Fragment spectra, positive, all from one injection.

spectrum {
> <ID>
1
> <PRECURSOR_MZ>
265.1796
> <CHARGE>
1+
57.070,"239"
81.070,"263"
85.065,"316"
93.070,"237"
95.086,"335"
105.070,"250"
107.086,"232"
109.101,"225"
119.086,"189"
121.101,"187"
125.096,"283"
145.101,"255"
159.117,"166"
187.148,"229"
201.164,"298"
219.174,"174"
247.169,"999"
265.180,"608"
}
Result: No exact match. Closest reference: 12,15-dihydroxy-7-methyl-8-oxabicyclo[11.3.0]hexadeca-2,10-dien-9-one, CC1CCCC=CC2CC(O)CC2C(O)C=CC(=O)O1 ([M+H-H2O]+ 263.1642), shifted by +2.0157 (+H2). 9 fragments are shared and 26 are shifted. Ion formula C16H25O3+. Suggests two more hydrogens (a reduced form). The formula is firmer than the structure. Eluted at 3.5 min.
Fragment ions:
  265.180 precursor
  247.169 C16H23O2+ (H2O lost)
  219.174 C15H23O+ (CH2O2 lost)
  201.164 C15H21+ (CH2O2 + H2O lost)
  187.148 C14H19+ (C2H6O3 lost)
  119.086 C9H11+
  109.101 C8H13+
  107.086 C8H11+
  105.070 C8H9+
  95.086 C7H11+
  93.070 C7H9+
  85.065 C5H9O+
  81.070 C6H9+
  57.070 C4H9+

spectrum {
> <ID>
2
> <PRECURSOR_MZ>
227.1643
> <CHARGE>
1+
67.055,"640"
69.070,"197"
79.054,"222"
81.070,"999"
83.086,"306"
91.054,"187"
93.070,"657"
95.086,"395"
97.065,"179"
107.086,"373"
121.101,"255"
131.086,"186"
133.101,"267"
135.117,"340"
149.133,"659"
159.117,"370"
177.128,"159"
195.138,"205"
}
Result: Ion C13H23O3+, likely [M+H]+ of C13H22O3; structure open. Class: Fatty Acyls. Estimated probability 0.78. Eluted at 3.6 min.
Fragment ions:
  195.138 C12H19O2+ (CH4O lost)
  177.128 C12H17O+ (CH6O2 lost)
  149.133 C11H17+ (C2H6O3 lost)
  107.086 C8H11+
  97.065 C6H9O+
  95.086 C7H11+
  93.070 C7H9+
  91.054 C7H7+
  83.086 C6H11+
  81.070 C6H9+
  79.054 C6H7+
  69.070 C5H9+
  67.055 C5H7+

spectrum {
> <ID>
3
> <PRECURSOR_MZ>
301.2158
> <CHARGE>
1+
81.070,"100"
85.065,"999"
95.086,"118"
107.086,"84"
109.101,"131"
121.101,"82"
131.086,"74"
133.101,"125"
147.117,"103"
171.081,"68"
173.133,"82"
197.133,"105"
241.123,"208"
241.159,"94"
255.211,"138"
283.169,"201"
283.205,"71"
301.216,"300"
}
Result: Ion formula C20H29O2+; adduct and structure open. Estimated probability 1.00. Eluted at 3.6 min.
Fragment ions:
  301.216 precursor
  283.205 C20H27O+ (H2O lost)
  255.211 C19H27+ (CH2O2 lost)
  241.159 C17H21O+ (C3H8O lost)
  197.133 C15H17+
  171.081 C12H11O+
  109.101 C8H13+
  107.086 C8H11+
  95.086 C7H11+
  85.065 C5H9O+
  81.070 C6H9+

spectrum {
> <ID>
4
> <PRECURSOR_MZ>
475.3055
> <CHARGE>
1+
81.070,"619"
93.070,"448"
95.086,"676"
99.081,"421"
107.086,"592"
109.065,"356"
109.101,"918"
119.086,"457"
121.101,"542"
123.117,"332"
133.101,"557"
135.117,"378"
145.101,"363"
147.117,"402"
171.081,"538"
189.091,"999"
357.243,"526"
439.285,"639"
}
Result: Ion formula C28H43O6+; adduct and structure open. Estimated probability 1.00. Eluted at 3.6 min.
Fragment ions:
  439.285 C28H39O4+ (2 H2O lost)
  357.243 C23H33O3+
  189.091 C12H13O2+
  171.081 C12H11O+
  119.086 C9H11+
  109.101 C8H13+
  109.065 C7H9O+
  107.086 C8H11+
  99.081 C6H11O+
  95.086 C7H11+
  93.070 C7H9+
  81.070 C6H9+

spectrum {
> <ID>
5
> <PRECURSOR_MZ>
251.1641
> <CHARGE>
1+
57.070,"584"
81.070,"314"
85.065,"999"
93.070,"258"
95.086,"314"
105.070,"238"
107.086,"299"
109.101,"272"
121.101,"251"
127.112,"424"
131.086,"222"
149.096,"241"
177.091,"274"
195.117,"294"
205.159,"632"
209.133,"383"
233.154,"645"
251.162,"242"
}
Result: Ion C15H23O3+, likely [M+H]+ of C15H22O3; structure open. Estimated probability 0.84. Eluted at 3.6 min.
Fragment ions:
  251.162 precursor
  233.154 C15H21O2+ (H2O lost)
  205.159 C14H21O+ (CH2O2 lost)
  177.091 C11H13O2+ (C4H10O lost)
  127.112 C8H15O+
  109.101 C8H13+
  107.086 C8H11+
  105.070 C8H9+
  95.086 C7H11+
  93.070 C7H9+
  85.065 C5H9O+
  81.070 C6H9+
  57.070 C4H9+

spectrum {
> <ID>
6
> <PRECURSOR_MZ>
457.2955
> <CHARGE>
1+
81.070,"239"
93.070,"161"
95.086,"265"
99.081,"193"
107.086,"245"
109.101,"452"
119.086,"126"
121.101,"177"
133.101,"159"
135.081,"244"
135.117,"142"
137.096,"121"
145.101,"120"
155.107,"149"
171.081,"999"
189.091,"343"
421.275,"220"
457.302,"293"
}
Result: Ion formula C28H41O5+; adduct and structure open. Class: Steroids and steroid derivatives. Estimated probability 1.00. Eluted at 3.6 min.
Fragment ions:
  421.275 C28H37O3+ (2 H2O lost)
  189.091 C12H13O2+
  171.081 C12H11O+
  155.107 C9H15O2+
  137.096 C9H13O+
  135.081 C9H11O+
  119.086 C9H11+
  109.101 C8H13+
  107.086 C8H11+
  99.081 C6H11O+
  95.086 C7H11+
  93.070 C7H9+
  81.070 C6H9+

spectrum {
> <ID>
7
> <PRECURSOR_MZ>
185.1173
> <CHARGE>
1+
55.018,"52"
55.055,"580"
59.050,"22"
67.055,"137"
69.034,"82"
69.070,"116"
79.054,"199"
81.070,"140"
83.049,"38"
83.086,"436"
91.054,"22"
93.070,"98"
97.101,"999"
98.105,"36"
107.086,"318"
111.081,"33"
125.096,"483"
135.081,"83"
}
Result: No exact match. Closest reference: Azelaic acid, O=C(O)CCCCCCCC(=O)O ([M+H-H2O]+ 171.1016), shifted by +14.0157 (+CH2). (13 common, 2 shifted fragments) Ion formula C10H17O3+. Likely change: one more CH2 (methylated form or homolog). The formula is firmer than the structure. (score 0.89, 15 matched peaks). Eluted at 3.6 min.
Fragment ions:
  135.081 C9H11O+ (CH6O2 lost)
  125.096 C8H13O+ (C2H4O2 lost)
  111.081 C7H11O+ (C3H6O2 lost)
  107.086 C8H11+ (C2H6O3 lost)
  97.101 C7H13+ (C3H4O3 lost)
  93.070 C7H9+ (C3H8O3 lost)
  91.054 C7H7+ (C3H10O3 lost)
  83.086 C6H11+
  83.049 C5H7O+
  81.070 C6H9+
  79.054 C6H7+
  69.070 C5H9+
  69.034 C4H5O+
  67.055 C5H7+
  59.050 C3H7O+
  55.055 C4H7+
  55.018 C3H3O+

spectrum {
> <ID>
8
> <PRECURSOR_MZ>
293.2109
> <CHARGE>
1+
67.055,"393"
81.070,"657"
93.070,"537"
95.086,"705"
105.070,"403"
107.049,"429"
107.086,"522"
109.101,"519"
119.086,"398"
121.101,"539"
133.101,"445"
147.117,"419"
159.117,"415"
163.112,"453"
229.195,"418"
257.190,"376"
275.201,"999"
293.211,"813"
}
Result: Ion formula C18H29O3+; adduct and structure open. Estimated probability 1.00. Eluted at 3.7 min.
Fragment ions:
  293.211 precursor
  275.201 C18H27O2+ (H2O lost)
  257.190 C18H25O+ (2 H2O lost)
  229.195 C17H25+ (CH2O2 + H2O lost)
  163.112 C11H15O+
  119.086 C9H11+
  109.101 C8H13+
  107.086 C8H11+
  107.049 C7H7O+
  105.070 C8H9+
  95.086 C7H11+
  93.070 C7H9+
  81.070 C6H9+
  67.055 C5H7+

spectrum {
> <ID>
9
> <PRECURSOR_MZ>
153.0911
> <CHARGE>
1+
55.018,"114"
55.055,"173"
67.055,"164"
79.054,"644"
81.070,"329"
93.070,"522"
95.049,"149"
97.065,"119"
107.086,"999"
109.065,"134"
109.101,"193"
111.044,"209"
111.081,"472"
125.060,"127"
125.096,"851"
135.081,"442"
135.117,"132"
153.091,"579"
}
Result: Ion formula C9H13O2+; adduct and structure open. May be an in-source fragment. Estimated probability 1.00. Eluted at 3.7 min.
Fragment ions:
  153.091 precursor
  135.081 C9H11O+ (H2O lost)
  125.096 C8H13O+ (CO lost)
  125.060 C7H9O2+ (C2H4 lost)
  111.081 C7H11O+ (C2H2O lost)
  111.044 C6H7O2+ (C3H6 lost)
  109.101 C8H13+ (CO2 lost)
  109.065 C7H9O+ (C2H4O lost)
  107.086 C8H11+ (CH2O2 lost)
  97.065 C6H9O+ (C3H4O lost)
  95.049 C6H7O+ (C3H6O lost)
  93.070 C7H9+ (C2H4O2 lost)
  81.070 C6H9+ (C3H4O2 lost)
  79.054 C6H7+ (C3H6O2 lost)
  67.055 C5H7+ (C4H6O2 lost)
  55.055 C4H7+ (C5H6O2 lost)
  55.018 C3H3O+ (C6H10O lost)

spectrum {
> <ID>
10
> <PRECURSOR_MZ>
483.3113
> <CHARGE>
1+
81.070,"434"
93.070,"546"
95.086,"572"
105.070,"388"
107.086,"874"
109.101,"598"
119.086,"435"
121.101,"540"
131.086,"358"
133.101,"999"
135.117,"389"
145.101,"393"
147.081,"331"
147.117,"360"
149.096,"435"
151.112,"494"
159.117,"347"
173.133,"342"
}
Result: Best ion formula, uncertain: C30H43O5+. This ion alone may not settle the call. Estimated probability 0.81. Eluted at 3.7 min.
Fragment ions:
  151.112 C10H15O+
  147.081 C10H11O+
  119.086 C9H11+
  109.101 C8H13+
  107.086 C8H11+
  105.070 C8H9+
  95.086 C7H11+
  93.070 C7H9+
  81.070 C6H9+

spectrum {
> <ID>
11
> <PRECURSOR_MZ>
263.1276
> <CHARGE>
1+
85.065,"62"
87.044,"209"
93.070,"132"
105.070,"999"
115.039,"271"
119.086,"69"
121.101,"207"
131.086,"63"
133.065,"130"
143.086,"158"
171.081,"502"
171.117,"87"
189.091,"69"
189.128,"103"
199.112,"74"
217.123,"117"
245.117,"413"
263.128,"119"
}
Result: Ion formula C15H19O4+; adduct and structure open. Estimated probability 0.99. Eluted at 3.7 min.
Fragment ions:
  263.128 precursor
  245.117 C15H17O3+ (H2O lost)
  217.123 C14H17O2+ (CH2O2 lost)
  199.112 C14H15O+ (CH2O2 + H2O lost)
  189.128 C13H17O+ (C2H2O3 lost)
  189.091 C12H13O2+ (C3H6O2 lost)
  171.117 C13H15+ (C2H4O4 lost)
  171.081 C12H11O+ (C3H8O3 lost)
  143.086 C11H11+
  133.065 C9H9O+
  119.086 C9H11+
  115.039 C5H7O3+
  105.070 C8H9+
  93.070 C7H9+
  87.044 C4H7O2+
  85.065 C5H9O+

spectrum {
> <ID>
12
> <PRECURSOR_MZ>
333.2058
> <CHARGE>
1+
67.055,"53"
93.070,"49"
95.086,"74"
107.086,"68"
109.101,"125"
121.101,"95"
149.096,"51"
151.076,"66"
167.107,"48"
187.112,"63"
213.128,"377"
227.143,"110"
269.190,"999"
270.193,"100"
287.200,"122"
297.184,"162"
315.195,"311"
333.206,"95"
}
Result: Level 3: related to the [M+H-H2O]+ ion of 12,15-dihydroxy-7-methyl-8-oxabicyclo[11.3.0]hexadeca-2,10-dien-9-one, CC1CCCC=CC2CC(O)CC2C(O)C=CC(=O)O1, with +C4H6O (+70.0419 Da). (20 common, 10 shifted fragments) Ion formula C20H29O4+. Treat the relationship as a lead only. Eluted at 3.8 min.
Fragment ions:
  333.206 precursor
  315.195 C20H27O3+ (H2O lost)
  297.184 C20H25O2+ (2 H2O lost)
  287.200 C19H27O2+ (CH2O2 lost)
  269.190 C19H25O+ (CH2O2 + H2O lost)
  227.143 C16H19O+
  213.128 C15H17O+
  187.112 C13H15O+
  151.076 C9H11O2+
  109.101 C8H13+
  107.086 C8H11+
  95.086 C7H11+
  93.070 C7H9+
  67.055 C5H7+

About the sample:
Source given for the study: environmental samples
MS platform: Q Exactive
Preparation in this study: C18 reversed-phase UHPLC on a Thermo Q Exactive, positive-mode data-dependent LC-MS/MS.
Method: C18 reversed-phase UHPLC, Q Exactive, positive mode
Title: EMP 500 Metabolomics
